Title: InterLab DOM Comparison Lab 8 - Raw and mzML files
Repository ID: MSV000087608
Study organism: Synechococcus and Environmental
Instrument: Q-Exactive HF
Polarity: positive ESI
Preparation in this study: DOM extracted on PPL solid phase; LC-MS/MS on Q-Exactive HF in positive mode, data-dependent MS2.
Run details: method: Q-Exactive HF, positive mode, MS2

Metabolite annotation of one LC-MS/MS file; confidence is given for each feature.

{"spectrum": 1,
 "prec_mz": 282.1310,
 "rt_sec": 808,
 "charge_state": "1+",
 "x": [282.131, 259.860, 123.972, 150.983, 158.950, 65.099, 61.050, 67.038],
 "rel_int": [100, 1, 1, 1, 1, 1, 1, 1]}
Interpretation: No annotation.

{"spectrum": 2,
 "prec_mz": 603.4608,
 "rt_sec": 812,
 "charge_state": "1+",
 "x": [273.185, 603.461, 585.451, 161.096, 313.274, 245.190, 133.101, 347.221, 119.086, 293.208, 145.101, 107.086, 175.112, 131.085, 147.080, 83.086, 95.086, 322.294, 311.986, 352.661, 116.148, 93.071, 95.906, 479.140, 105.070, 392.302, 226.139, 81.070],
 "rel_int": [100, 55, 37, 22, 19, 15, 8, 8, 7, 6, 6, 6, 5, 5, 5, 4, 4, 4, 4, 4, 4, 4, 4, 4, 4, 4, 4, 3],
 "ion": ["C18H25O2+", "C37H63O6+ precursor", "C37H61O5+ loss of H2O", "C11H13O+", "C19H37O3+", "C17H25O+", "C10H13+", "C21H31O4+", "C9H11+", "", "C11H13+", "C8H11+", "C12H15O+", "C10H11+", "C10H11O+", "C6H11+", "C7H11+", "", "", "", "", "", "", "", "", "", "", ""]}
Interpretation: Tentative composition C37H63O6+.

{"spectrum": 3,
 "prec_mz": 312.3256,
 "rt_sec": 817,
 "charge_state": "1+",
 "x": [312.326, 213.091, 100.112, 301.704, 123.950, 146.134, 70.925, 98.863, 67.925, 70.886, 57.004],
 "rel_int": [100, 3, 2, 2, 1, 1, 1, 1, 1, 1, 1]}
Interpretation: No annotation.

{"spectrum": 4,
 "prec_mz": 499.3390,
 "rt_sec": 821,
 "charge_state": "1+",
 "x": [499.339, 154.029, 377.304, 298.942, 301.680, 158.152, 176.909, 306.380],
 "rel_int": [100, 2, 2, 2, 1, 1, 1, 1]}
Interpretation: No annotation.

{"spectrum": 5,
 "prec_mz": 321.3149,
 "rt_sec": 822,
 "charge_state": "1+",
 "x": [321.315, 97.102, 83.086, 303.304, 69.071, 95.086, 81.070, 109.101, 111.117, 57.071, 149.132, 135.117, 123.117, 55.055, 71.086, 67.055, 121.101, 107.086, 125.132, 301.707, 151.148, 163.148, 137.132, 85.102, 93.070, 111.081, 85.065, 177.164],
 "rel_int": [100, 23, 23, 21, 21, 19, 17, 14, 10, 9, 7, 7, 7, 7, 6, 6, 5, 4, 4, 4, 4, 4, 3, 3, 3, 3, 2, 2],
 "ion": ["C22H41O+ precursor", "C7H13+", "C6H11+", "C22H39+ loss of H2O", "C5H9+", "C7H11+", "C6H9+", "C8H13+", "C8H15+", "C4H9+", "C11H17+", "C10H15+", "C9H15+", "C4H7+", "C5H11+", "C5H7+", "C9H13+", "C8H11+", "C9H17+", "", "C11H19+", "C12H19+", "C10H17+", "C6H13+", "C7H9+", "C7H11O+", "C5H9O+", "C13H21+"]}
Interpretation: Composition C22H41O+; not identified further. Class: Fatty Acyls.

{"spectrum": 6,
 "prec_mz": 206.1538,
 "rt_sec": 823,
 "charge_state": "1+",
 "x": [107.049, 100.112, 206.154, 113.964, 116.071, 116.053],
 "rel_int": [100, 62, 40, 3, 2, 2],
 "ion": ["C7H7O+ loss of C6H13N", "C6H14N+", "C13H20NO+ precursor", "", "", ""]}
Interpretation: Likely formula C13H19NO ([M+H]+, ion C13H20NO+). Class: Phenols.
Candidates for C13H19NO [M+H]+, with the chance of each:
- 2-[(cyclohexylamino)methyl]phenol, Oc1ccccc1CNC1CCCCC1 (46%)
- other (54%)

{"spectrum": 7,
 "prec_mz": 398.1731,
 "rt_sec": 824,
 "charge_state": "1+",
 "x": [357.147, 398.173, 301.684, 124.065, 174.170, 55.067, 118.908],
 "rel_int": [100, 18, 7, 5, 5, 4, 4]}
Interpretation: No annotation.

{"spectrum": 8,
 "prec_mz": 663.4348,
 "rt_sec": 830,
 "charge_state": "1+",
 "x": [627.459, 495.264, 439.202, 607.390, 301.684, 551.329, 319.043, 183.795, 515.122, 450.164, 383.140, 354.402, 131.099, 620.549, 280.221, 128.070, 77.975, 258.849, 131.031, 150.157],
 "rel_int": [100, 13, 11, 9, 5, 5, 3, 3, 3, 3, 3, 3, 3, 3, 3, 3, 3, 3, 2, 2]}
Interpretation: No confident match or formula.

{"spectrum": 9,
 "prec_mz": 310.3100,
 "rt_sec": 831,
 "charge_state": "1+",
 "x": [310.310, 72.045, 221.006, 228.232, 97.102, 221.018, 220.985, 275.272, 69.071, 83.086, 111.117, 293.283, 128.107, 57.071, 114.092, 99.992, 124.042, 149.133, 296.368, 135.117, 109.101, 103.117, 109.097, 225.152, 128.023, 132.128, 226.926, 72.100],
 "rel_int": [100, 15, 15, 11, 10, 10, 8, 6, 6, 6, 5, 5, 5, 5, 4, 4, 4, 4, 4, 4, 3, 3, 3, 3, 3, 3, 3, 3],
 "ion": ["C20H40NO+ precursor", "C3H6NO+", "", "C14H30NO+ loss of C6H10", "C7H13+", "", "", "", "C5H9+", "C6H11+", "C8H15+", "", "C7H14NO+", "C4H9+", "C6H12NO+", "", "", "C11H17+", "", "C10H15+", "C8H13+", "", "", "", "", "", "", ""]}
Interpretation: Composition C20H40NO+; not identified further. Possibly formed in the source.

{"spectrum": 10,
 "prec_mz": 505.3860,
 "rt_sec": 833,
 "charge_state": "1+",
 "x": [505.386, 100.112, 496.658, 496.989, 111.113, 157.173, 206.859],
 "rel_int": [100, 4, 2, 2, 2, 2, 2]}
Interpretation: No annotation.

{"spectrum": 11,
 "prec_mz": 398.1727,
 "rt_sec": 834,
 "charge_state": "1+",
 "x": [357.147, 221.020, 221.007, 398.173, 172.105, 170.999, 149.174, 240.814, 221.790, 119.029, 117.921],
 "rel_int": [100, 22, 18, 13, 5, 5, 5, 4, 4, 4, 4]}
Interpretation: Unassigned.

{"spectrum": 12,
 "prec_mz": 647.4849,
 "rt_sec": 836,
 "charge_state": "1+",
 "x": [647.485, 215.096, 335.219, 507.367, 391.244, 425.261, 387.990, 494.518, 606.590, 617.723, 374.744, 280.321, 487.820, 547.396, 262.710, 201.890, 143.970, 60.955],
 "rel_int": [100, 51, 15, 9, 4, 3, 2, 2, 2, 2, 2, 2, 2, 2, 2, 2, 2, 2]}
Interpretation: No confident match or formula.
